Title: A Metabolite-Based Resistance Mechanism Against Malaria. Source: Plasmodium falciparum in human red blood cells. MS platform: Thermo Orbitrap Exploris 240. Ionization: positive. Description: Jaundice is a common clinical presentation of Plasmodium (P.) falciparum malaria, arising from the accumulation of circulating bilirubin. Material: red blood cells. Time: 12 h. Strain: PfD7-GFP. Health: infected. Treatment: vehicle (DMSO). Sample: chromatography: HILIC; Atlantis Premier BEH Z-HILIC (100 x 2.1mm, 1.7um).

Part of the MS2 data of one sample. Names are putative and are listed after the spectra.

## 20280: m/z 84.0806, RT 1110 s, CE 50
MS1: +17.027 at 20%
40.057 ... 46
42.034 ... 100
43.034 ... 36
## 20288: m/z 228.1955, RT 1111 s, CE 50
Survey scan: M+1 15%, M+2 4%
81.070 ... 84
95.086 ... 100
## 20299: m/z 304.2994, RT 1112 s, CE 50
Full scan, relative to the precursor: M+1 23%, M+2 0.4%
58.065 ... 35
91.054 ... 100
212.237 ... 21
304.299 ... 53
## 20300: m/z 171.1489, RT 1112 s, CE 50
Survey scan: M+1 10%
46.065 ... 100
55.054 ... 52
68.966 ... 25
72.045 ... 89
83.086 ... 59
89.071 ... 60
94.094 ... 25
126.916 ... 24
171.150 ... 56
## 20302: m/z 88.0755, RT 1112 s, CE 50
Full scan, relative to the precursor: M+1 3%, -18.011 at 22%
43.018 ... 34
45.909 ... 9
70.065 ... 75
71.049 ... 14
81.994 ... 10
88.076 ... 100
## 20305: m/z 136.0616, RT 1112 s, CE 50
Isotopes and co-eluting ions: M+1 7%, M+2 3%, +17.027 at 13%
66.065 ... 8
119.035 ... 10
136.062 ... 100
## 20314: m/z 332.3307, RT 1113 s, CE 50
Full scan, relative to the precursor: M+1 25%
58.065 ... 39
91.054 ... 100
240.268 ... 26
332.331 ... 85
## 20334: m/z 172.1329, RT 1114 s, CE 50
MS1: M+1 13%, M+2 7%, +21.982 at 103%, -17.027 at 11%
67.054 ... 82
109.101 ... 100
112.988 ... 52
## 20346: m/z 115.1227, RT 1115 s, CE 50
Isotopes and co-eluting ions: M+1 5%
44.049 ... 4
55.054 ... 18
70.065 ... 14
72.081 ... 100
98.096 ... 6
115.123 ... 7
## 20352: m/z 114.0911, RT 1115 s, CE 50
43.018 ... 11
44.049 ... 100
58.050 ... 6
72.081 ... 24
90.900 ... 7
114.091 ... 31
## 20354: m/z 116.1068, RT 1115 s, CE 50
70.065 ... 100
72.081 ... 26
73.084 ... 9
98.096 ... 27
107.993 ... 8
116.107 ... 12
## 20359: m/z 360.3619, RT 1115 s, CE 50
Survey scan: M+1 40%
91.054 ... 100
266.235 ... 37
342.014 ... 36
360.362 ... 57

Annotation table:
20280 (84.0806): Composition C5H10N+; not identified further. May be an in-source fragment.
20288 (228.1955): Composition C13H26NO2+; not identified further.
20299 (304.2994): [M]+ of C21H38N: Benzododecinium, CCCCCCCCCCCC[N+](C)(C)Cc1ccccc1, or an isomer much like it.
Chance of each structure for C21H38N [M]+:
Benzododecinium, CCCCCCCCCCCC[N+](C)(C)Cc1ccccc1: 97%
other: 3%
20300 (171.1489): Fragment formulas: 89.071 C3H9N2O+, 72.045 C3H6NO+, 46.065 C2H8N+. Best structure, with high confidence: 3-Cyclohexyl-1,1-dimethylurea, CN(C)C(=O)NC1CCCCC1 (C9H18N2O, [M+H]+).
Chance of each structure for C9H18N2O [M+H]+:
3-Cyclohexyl-1,1-dimethylurea, CN(C)C(=O)NC1CCCCC1: 91%
other: 9%
20302 (88.0755): Likely formula C4H9NO ([M+H]+, ion C4H10NO+).
Chance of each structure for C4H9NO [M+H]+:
3-aminobutan-2-one, CC(=O)C(C)N: 23%
4-iminobutan-2-ol, CC(O)CC=N: 3%
other: 74%
20305 (136.0616): Composition C5H6N5+; not identified further.
20314 (332.3307): [M]+ of C23H42N: Benzyl-dimethyl-tetradecylammonium, CCCCCCCCCCCCCC[N+](C)(C)Cc1ccccc1, or an isomer much like it. Class: Benzene and substituted derivatives.
Chance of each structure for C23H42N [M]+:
Benzyl-dimethyl-tetradecylammonium, CCCCCCCCCCCCCC[N+](C)(C)Cc1ccccc1: 97%
other: 3%
20334 (172.1329): Composition C9H18NO2+; not identified further.
20346 (115.1227): Likely formula C6H14N2 ([M+H]+, ion C6H15N2+).
Chance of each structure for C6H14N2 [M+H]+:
2,4,5-trimethylimidazolidine, CC1NC(C)C(C)N1: 5%
2-methyl-1,3-diazepane, CC1NCCCCN1: 4%
N'-ethenylbutane-1,4-diamine, C=CNCCCCN: 4%
2-(aziridin-1-yl)-2-methylpropan-1-amine, CC(C)(CN)N1CC1: 3%
other: 84%
20352 (114.0911): Fragments: 72.081 C4H10N+, 44.049 C2H6N+, 43.018 C2H3O+. Composition C6H12NO+; not identified further.
20354 (116.1068): Composition C6H14NO+; not identified further.
20359 (360.3619): Composition C25H46N+; not identified further.
